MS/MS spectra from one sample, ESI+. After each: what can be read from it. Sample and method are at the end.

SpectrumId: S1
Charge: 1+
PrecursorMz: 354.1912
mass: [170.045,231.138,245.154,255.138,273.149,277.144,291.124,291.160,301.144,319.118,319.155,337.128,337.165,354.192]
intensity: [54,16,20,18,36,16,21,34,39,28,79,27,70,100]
Composition C18H28NO6+; not identified further. Confidence 1.00. RT = 355 s.
Fragment ions: 170.045 = C7H8NO4+; 231.138 = C15H19O2+; 245.154 = C16H21O2+; 255.138 = C17H19O2+ loss of CH9NO4; 273.149 = C17H21O3+ loss of CH7NO3; 277.144 = C16H21O4+ loss of C2H7NO2; 291.124 = C16H19O5+ loss of C2H9NO; 291.160 = C17H23O4+ loss of CH5NO2; 301.144 = C18H21O4+ loss of 2 H2O + NH3; 319.155 = C18H23O5+ loss of H2O + NH3; 337.165 = C18H25O6+ loss of NH3; 354.192 = C18H28NO6+ (precursor)

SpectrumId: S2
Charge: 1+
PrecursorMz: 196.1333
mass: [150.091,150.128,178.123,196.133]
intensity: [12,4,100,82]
Composition C11H18NO2+; not identified further. Confidence 1.00. RT = 361 s.
Fragment ions: 150.091 = C9H12NO+ loss of C2H6O; 178.123 = C11H16NO+ loss of H2O; 196.133 = C11H18NO2+ (precursor)

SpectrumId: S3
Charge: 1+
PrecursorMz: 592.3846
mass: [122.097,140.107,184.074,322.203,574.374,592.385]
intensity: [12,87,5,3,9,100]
Composition C33H54NO8+; not identified further. Confidence 0.91. RT = 364 s.
Fragment ions: 122.097 = C8H12N+; 140.107 = C8H14NO+; 592.385 = C33H54NO8+ (precursor)

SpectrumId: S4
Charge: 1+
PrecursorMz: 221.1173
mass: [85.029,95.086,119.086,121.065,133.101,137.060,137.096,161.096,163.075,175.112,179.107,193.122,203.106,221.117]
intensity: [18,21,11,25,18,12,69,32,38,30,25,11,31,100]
Composition C13H17O3+; not identified further. Confidence 1.00. RT = 367 s.
Fragment ions: 85.029 = C4H5O2+; 95.086 = C7H11+; 119.086 = C9H11+; 121.065 = C8H9O+; 137.060 = C8H9O2+ loss of C5H8O; 137.096 = C9H13O+ loss of C4H4O2; 161.096 = C11H13O+ loss of C2H4O2; 163.075 = C10H11O2+ loss of C3H6O; 175.112 = C12H15O+ loss of CH2O2; 179.107 = C11H15O2+ loss of C2H2O; 193.122 = C12H17O2+ loss of CO; 221.117 = C13H17O3+ (precursor)

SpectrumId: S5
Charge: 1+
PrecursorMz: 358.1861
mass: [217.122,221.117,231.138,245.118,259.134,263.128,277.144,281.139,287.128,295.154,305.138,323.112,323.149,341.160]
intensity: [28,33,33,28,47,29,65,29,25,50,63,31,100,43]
Ion C17H28NO7+, likely [M+NH4]+ of C17H24O7; structure open. Confidence 0.96. RT = 354 s.
Fragment ions: 221.117 = C13H17O3+; 231.138 = C15H19O2+; 245.118 = C15H17O3+; 259.134 = C16H19O3+ loss of CH9NO4; 277.144 = C16H21O4+ loss of CH7NO3; 281.139 = C15H21O5+ loss of C2H7NO2; 295.154 = C16H23O5+ loss of CH5NO2; 323.149 = C17H23O6+ loss of H2O + NH3; 341.160 = C17H25O7+ loss of NH3
Ranked candidates for C17H24O7 [M+NH4]+: COC(=O)CC1C(=O)OC2OC3(C)CCC4C(C)CCC1C24OO3 0.14; not listed 0.86

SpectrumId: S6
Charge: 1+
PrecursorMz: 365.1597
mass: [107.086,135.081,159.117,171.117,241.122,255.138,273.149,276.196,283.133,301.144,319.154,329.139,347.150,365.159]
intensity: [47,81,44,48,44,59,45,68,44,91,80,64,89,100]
Composition C19H25O7+; not identified further. Confidence 1.00. RT = 365 s.
Fragment ions: 107.086 = C8H11+; 135.081 = C9H11O+; 159.117 = C12H15+; 171.117 = C13H15+; 255.138 = C17H19O2+; 273.149 = C17H21O3+ loss of C2H4O4; 283.133 = C18H19O3+ loss of CH6O4; 301.144 = C18H21O4+ loss of CH2O2 + H2O; 329.139 = C19H21O5+ loss of 2 H2O; 347.150 = C19H23O6+ loss of H2O; 365.159 = C19H25O7+ (precursor)

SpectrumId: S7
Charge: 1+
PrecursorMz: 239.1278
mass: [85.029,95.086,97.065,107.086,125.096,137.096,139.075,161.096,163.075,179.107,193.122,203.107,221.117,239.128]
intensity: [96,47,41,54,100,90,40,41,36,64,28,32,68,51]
Composition C13H19O4+; not identified further. Confidence 1.00. RT = 363 s.
Fragment ions: 85.029 = C4H5O2+; 95.086 = C7H11+; 97.065 = C6H9O+; 107.086 = C8H11+; 125.096 = C8H13O+; 137.096 = C9H13O+; 139.075 = C8H11O2+; 161.096 = C11H13O+ loss of C2H6O3; 163.075 = C10H11O2+ loss of C3H8O2; 179.107 = C11H15O2+ loss of C2H4O2; 193.122 = C12H17O2+ loss of CH2O2; 203.107 = C13H15O2+ loss of 2 H2O; 221.117 = C13H17O3+ loss of H2O; 239.128 = C13H19O4+ (precursor)

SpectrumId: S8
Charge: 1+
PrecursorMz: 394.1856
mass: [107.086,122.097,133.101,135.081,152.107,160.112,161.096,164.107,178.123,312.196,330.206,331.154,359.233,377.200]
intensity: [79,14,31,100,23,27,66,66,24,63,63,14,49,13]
Composition C20H28NO7+; not identified further. Confidence 0.93. RT = 356 s.
Fragment ions: 107.086 = C8H11+; 135.081 = C9H11O+; 152.107 = C9H14NO+; 160.112 = C11H14N+; 161.096 = C11H13O+; 164.107 = C10H14NO+; 178.123 = C11H16NO+; 331.154 = C19H23O5+ loss of CH5NO2

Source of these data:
Source given for the study: environmental samples
Mass spectrometer: Q Exactive
Preparation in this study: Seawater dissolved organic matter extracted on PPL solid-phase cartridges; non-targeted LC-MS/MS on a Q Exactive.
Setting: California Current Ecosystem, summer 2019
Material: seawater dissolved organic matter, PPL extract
Extract: PPL solid-phase extraction
Dataset: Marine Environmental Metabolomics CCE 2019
